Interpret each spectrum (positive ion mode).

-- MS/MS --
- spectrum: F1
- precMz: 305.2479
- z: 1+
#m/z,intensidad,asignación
81.0701,18,C6H9+
93.0696,13,C7H9+
95.0856,36,C7H11+
105.0686,8,
107.0847,21,C8H11+
109.0695,10,
119.0850,13,C9H11+
121.1024,47,
123.1166,29,C9H15+
124.1196,7,
133.1003,10,C10H13+
135.1164,9,C10H15+
137.1321,11,C10H17+
147.1192,14,
149.1322,15,C11H17+
157.1074,9,
163.1473,46,C12H19+
167.1062,9,C10H15O2+
173.1334,10,
177.1624,15,C13H21+
181.1205,14,
189.1645,8,
195.1409,21,
209.1541,16,C13H21O2+ loss of C7H12
213.1620,19,
217.1576,8,C15H21O+ loss of C5H12O
229.1903,9,
231.1747,9,C16H23O+ loss of C4H10O
231.2114,10,
235.1685,26,C15H23O2+ loss of C5H10
249.1865,19,
269.2269,28,C20H29+ loss of 2 H2O
270.2291,19,
287.2364,81,C20H31O+ loss of H2O
288.2421,17,
305.2465,100,precursor
Interpretation: Composition C20H33O2+; not identified further. RT 6.0 min.

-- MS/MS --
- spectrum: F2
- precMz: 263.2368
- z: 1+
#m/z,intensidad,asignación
79.0540,9,C6H7+
81.0698,28,C6H9+
83.0850,3,C6H11+
85.0672,3,
91.0560,2,
93.0695,13,C7H9+
95.0856,23,C7H11+
97.0652,2,C6H9O+
99.0802,3,C6H11O+
105.0677,6,
107.0857,6,C8H11+
109.0643,2,C7H9O+
109.1004,16,C8H13+
111.0812,3,
113.0950,3,C7H13O+
119.0858,5,C9H11+
121.0998,12,
123.1161,5,C9H15+
133.1015,9,C10H13+
137.0957,3,C9H13O+
137.1329,4,C10H17+
147.1165,5,C11H15+
149.1320,7,C11H17+
151.1478,5,C11H19+
163.1487,2,C12H19+
165.1624,8,C12H21+ loss of C6H10O
175.1486,8,C13H19+ loss of C5H12O
177.1631,4,C13H21+ loss of C5H10O
179.1781,11,C13H23+ loss of C5H8O
189.1613,2,
203.1810,4,
205.1921,3,
219.2086,8,
245.2258,37,C18H29+ loss of H2O
246.2291,6,
263.2364,100,precursor
Interpretation: Composition C18H31O+; not identified further. Likely class: Fatty Acyls. Possibly formed in the source. RT 6.1 min.

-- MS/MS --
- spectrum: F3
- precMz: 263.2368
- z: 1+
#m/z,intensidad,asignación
79.0543,7,C6H7+
81.0699,39,C6H9+
83.0867,3,
91.0547,11,C7H7+
93.0693,5,C7H9+
95.0480,4,C6H7O+
95.0851,47,C7H11+
105.0696,6,C8H9+
107.0861,11,C8H11+
109.0637,4,C7H9O+
109.1018,20,C8H13+
111.0789,3,
119.0845,11,C9H11+
121.0991,14,
123.0791,4,
123.1165,6,C9H15+
127.1093,4,
133.1013,9,C10H13+
135.1143,11,
137.0942,3,
137.1299,5,
147.1155,5,
149.1321,7,C11H17+
151.1512,3,
161.1282,5,
163.1472,4,C12H19+
165.1640,10,C12H21+ loss of C6H10O
175.1417,4,
177.1645,4,
179.1740,7,
181.1601,4,
193.1602,5,
219.2176,7,
245.2265,35,C18H29+ loss of H2O
246.2281,10,
263.2368,100,precursor
Interpretation: Composition C18H31O+; not identified further. Likely class: Fatty Acyls. Possibly formed in the source. RT 6.1 min.

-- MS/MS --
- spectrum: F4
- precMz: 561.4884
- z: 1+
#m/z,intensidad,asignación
81.0695,30,C6H9+
83.0853,51,C6H11+
93.0698,12,C7H9+
95.0847,43,C7H11+
97.1010,69,C7H13+
107.0858,14,C8H11+
109.1003,27,C8H13+
111.1160,47,C8H15+
119.0847,21,C9H11+
121.1007,15,C9H13+
123.1162,23,C9H15+
125.1320,29,C9H17+
133.1014,18,C10H13+
135.1151,12,
137.0969,13,
139.1476,12,C10H19+
147.1161,25,C11H15+
149.1321,12,C11H17+
151.1128,17,
153.1273,10,C10H17O+
161.1328,22,C12H17+
163.1473,13,C12H19+
165.1254,25,
167.1424,14,C11H19O+
175.1480,20,C13H19+
179.1425,23,C12H19O+
189.1647,13,
193.1590,12,C13H21O+
207.1747,13,C14H23O+
245.2265,56,C18H29+
246.2287,12,
263.2363,100,C18H31O+
264.2386,19,
281.2470,11,C18H33O2+
543.4764,27,C36H63O3+ loss of H2O
561.4882,93,precursor
Interpretation: Composition C36H65O4+; not identified further. Likely class: Fatty Acyls. RT 6.1 min.

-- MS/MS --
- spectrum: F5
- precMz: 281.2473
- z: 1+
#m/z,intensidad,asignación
79.0541,12,C6H7+
81.0699,48,C6H9+
83.0853,88,C6H11+
93.0701,17,C7H9+
95.0849,64,C7H11+
97.1009,100,C7H13+
105.0701,18,C8H9+
107.0853,23,C8H11+
109.1012,36,C8H13+
111.1160,51,C8H15+
119.0852,23,C9H11+
121.1010,26,C9H13+
123.1168,23,C9H15+
125.0966,13,C8H13O+
125.1321,23,C9H17+
133.1012,28,C10H13+
135.1167,21,C10H15+
137.0957,20,C9H13O+
137.1314,13,C10H17+
139.1120,13,C9H15O+
147.1173,27,C11H15+
149.1329,23,C11H17+
151.1109,16,C10H15O+
161.1322,29,
165.1263,24,C11H17O+
175.1483,18,
179.1429,24,C12H19O+
179.1782,12,C13H23+
189.1630,13,
193.1582,19,C13H21O+ loss of C5H12O
207.1741,19,C14H23O+ loss of C4H10O
221.2260,16,C16H29+ loss of C2H4O2
245.2262,73,C18H29+ loss of 2 H2O
246.2291,14,
263.2374,93,C18H31O+ loss of H2O
264.2388,22,
Interpretation: Likely formula C18H32O2 ([M+H]+, ion C18H33O2+). Likely class: Fatty Acyls. RT 6.1 min.

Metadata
Organism: Homo sapiens
Instrument: maXis
Study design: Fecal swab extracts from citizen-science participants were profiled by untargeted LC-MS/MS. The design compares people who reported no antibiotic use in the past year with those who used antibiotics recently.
Run details: extract: 90% ethanol; material: feces (swab extract); method: RP C18 LC-MS/MS positive, maXis qTOF
Study: AMG 500 antibiotics 09222016
